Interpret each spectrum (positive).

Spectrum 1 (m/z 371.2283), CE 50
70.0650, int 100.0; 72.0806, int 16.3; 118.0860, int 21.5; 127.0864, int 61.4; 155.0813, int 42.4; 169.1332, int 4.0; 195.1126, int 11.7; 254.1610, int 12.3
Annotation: C17H31N4O5+; most likely C17H30N4O5 as [M+H]+. No structure assigned. Class: Polypeptides. Estimated probability 0.99. Elutes at 312 s.
Peaks: 70.0650 C4H8N+ | 72.0806 C4H10N+ | 118.0860 C5H12NO2+ | 127.0864 C6H11N2O+ | 155.0813 C7H11N2O2+ | 195.1126 C10H15N2O2+
Possible structures for C17H30N4O5 [M+H]+ (probability): CC(C)C(NC(=O)C(NC(=O)C1CCCN1C(=O)CN)C(C)C)C(=O)O (in silico): 0.22 | none of these: 0.78

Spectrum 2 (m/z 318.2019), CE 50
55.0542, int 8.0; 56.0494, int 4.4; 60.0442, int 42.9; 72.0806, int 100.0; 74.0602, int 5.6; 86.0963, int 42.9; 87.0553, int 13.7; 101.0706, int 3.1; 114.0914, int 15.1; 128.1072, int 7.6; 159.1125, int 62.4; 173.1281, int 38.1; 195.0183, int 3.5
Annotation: C14H28N3O5+; most likely C14H27N3O5 as [M+H]+. No structure assigned. Estimated probability 1.00. Elutes at 312 s.
Peaks: 55.0542 C4H7+ | 56.0494 C3H6N+ | 60.0442 C2H6NO+ | 72.0806 C4H10N+ | 74.0602 C3H8NO+ | 86.0963 C5H12N+ | 87.0553 C3H7N2O+ | 114.0914 C6H12NO+ | 128.1072 C7H14NO+ | 159.1125 C7H15N2O2+ | 173.1281 C8H17N2O2+
Possible structures for C14H27N3O5 [M+H]+ (probability): Ser-Val-Leu, CC(C)CC(NC(=O)C(NC(=O)C(N)CO)C(C)C)C(=O)O: 0.12 | Ser-Leu-Val, CC(C)CC(NC(=O)C(N)CO)C(=O)NC(C(=O)O)C(C)C: 0.06 | Ser-Val-Ile, CCC(C)C(NC(=O)C(NC(=O)C(N)CO)C(C)C)C(=O)O: 0.04 | none of these: 0.78

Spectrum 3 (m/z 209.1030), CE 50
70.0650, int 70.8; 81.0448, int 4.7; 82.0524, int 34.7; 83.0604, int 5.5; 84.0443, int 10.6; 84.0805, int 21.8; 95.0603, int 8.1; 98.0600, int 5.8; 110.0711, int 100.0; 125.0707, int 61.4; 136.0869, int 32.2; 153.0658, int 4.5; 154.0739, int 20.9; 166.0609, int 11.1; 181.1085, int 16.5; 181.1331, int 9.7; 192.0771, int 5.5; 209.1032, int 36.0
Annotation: The ion is C9H13N4O2+. Estimated probability 0.99. Elutes at 311 s.
Peaks: 70.0650 C4H8N+ | 81.0448 C4H5N2+ | 83.0604 C4H7N2+ | 84.0443 C4H6NO+ | 84.0805 C5H10N+ | 95.0603 C5H7N2+ | 98.0600 C5H8NO+ | 110.0711 C5H8N3+ (C4H5NO2 lost) | 125.0707 C6H9N2O+ (C3H4N2O lost) | 136.0869 C7H10N3+ (C2H3NO2 lost) | 153.0658 C7H9N2O2+ (C2H4N2 lost) | 154.0739 C7H10N2O2+• | 166.0609 C7H8N3O2+ (C2H5N lost) | 181.1085 C8H13N4O+ (CO lost) | 192.0771 C9H10N3O2+ (NH3 lost) | 209.1032 C9H13N4O2+ (precursor)

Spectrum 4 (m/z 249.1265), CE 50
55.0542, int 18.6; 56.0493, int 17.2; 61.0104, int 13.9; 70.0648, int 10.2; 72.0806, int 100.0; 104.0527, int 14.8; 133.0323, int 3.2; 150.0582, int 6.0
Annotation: C10H20N2O3S, [M+H]+: CSCCC(NC(=O)C(N)C(C)C)C(=O)O or an isomer (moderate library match). Elutes at 312 s.
Peaks: 55.0542 C4H7+ | 56.0493 C3H6N+ | 70.0648 C4H8N+ | 72.0806 C4H10N+ | 104.0527 C4H10NS+ | 133.0323 C5H9O2S+ | 150.0582 C5H12NO2S+ (C5H9NO lost)

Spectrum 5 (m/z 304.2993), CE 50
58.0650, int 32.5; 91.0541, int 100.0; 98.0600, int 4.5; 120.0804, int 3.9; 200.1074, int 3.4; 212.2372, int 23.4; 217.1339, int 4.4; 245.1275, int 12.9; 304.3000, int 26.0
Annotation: [M]+ of C21H38N: Benzododecinium, CCCCCCCCCCCC[N+](C)(C)Cc1ccccc1, or an isomer much like it. Estimated probability 0.98. Elutes at 312 s.
Peaks: 58.0650 C3H8N+ | 91.0541 C7H7+ | 212.2372 C14H30N+ (C7H8 lost) | 304.3000 C21H38N+ (precursor)
Possible structures for C21H38N [M]+ (probability): Benzododecinium, CCCCCCCCCCCC[N+](C)(C)Cc1ccccc1: 0.98 | none of these: 0.02

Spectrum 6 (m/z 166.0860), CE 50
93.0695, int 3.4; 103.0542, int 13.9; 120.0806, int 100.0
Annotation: C9H11NO2, seen as [M+H]+. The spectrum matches Phenylalanine, C(=O)(O)C(N)Cc1ccccc1 (MSI level 2). Elutes at 313 s.
Peaks: 93.0695 C7H9+ (C2H3NO2 lost) | 103.0542 C8H7+ (CH5NO2 lost) | 120.0806 C8H10N+ (CH2O2 lost)

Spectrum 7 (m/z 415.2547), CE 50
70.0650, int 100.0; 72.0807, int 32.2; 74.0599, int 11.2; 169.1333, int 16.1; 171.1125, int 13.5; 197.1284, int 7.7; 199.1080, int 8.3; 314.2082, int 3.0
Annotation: C19H35N4O6+; most likely C19H34N4O6 as [M+H]+. No structure assigned. Class: Polypeptides. Estimated probability 1.00. Elutes at 312 s.
Peaks: 70.0650 C4H8N+ | 72.0807 C4H10N+ | 74.0599 C3H8NO+ | 169.1333 C9H17N2O+ | 171.1125 C8H15N2O2+ | 197.1284 C10H17N2O2+ | 199.1080 C9H15N2O3+
Possible structures for C19H34N4O6 [M+H]+ (probability): CC(C)C(NC(=O)C(NC(=O)C1CCCN1C(=O)C(N)C(C)O)C(C)C)C(=O)O (in silico): 0.21 | none of these: 0.79

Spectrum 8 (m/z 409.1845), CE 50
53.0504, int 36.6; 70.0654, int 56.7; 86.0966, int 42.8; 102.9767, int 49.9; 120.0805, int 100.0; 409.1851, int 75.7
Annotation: C17H30KN4O5+; most likely C17H30N4O5 as [M+K]+. No structure assigned. Class: Polypeptides. This ion alone may not settle the call. Estimated probability 0.92. Elutes at 312 s.
Peaks: 70.0654 C4H8N+ | 86.0966 C5H12N+ | 120.0805 C8H10N+ | 409.1851 C17H30KN4O5+ (precursor)

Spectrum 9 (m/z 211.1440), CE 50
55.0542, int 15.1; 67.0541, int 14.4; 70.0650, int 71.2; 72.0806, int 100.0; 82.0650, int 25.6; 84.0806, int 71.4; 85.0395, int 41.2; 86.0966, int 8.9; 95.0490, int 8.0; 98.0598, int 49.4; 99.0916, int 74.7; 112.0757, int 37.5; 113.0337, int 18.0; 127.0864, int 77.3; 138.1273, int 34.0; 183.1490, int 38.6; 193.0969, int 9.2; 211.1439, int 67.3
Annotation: C11H19N2O2+; most likely C11H18N2O2 as [M+H]+. No structure assigned. Class: Carboxylic acids and derivatives. Estimated probability 0.95. Elutes at 313 s.
Peaks: 55.0542 C4H7+ | 67.0541 C5H7+ | 70.0650 C4H8N+ | 72.0806 C4H10N+ | 82.0650 C5H8N+ | 84.0806 C5H10N+ | 85.0395 C3H5N2O+ | 86.0966 C5H12N+ | 95.0490 C6H7O+ | 98.0598 C5H8NO+ | 99.0916 C5H11N2+ | 112.0757 C6H10NO+ (C5H9NO lost) | 113.0337 C4H5N2O2+ (C7H14 lost) | 127.0864 C6H11N2O+ (C5H8O lost) | 138.1273 C9H16N+ (C2H3NO2 lost) | 183.1490 C10H19N2O+ (CO lost) | 211.1439 C11H19N2O2+ (precursor)

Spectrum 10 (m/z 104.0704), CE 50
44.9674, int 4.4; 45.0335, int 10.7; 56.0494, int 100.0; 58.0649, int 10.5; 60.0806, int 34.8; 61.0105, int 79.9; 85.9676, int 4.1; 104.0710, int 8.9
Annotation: C4H10NO2+; most likely C4H9NO2 as [M+H]+. No structure assigned. Estimated probability 0.99. Elutes at 312 s.
Peaks: 45.0335 C2H5O+ (C2H5NO lost) | 56.0494 C3H6N+ (CH4O2 lost) | 58.0649 C3H8N+ (CH2O2 lost) | 60.0806 C3H10N+ (CO2 lost) | 104.0710 C4H10NO2+ (precursor)

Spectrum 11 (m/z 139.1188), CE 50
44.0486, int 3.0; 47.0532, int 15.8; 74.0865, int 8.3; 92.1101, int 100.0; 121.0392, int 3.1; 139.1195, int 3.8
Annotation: No confident match or formula. Elutes at 311 s.

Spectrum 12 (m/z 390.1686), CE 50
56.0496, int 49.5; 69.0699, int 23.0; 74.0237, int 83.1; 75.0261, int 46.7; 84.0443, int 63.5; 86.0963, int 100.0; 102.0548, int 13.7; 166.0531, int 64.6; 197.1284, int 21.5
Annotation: C16H28N3O6S+; most likely C16H27N3O6S as [M+H]+. No structure assigned. Class: Polypeptides. Estimated probability 0.74. Elutes at 312 s.
Peaks: 56.0496 C3H6N+ | 69.0699 C5H9+ | 74.0237 C2H4NO2+ | 75.0261 C3H7S+ | 84.0443 C4H6NO+ | 86.0963 C5H12N+ | 102.0548 C4H8NO2+ | 166.0531 C5H12NO3S+ | 197.1284 C10H17N2O2+
Possible structures for C16H27N3O6S [M+H]+ (probability): CCC(C)C(NC(=O)C1CCC(=O)N1)C(=O)NC(CCS(C)=O)C(=O)O (in silico): 0.11 | CC(C)CC(NC(=O)C1CCC(=O)N1)C(=O)NC(CCS(C)=O)C(=O)O (in silico): 0.03 | none of these: 0.86

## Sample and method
Organism or sample type: Escherichia coli
Mass spectrometer: Thermo Orbitrap Exploris 240
Run details: treatment: untreated growth control; time: 4 h; strain: clinical isolate; material: culture supernatant
Dataset: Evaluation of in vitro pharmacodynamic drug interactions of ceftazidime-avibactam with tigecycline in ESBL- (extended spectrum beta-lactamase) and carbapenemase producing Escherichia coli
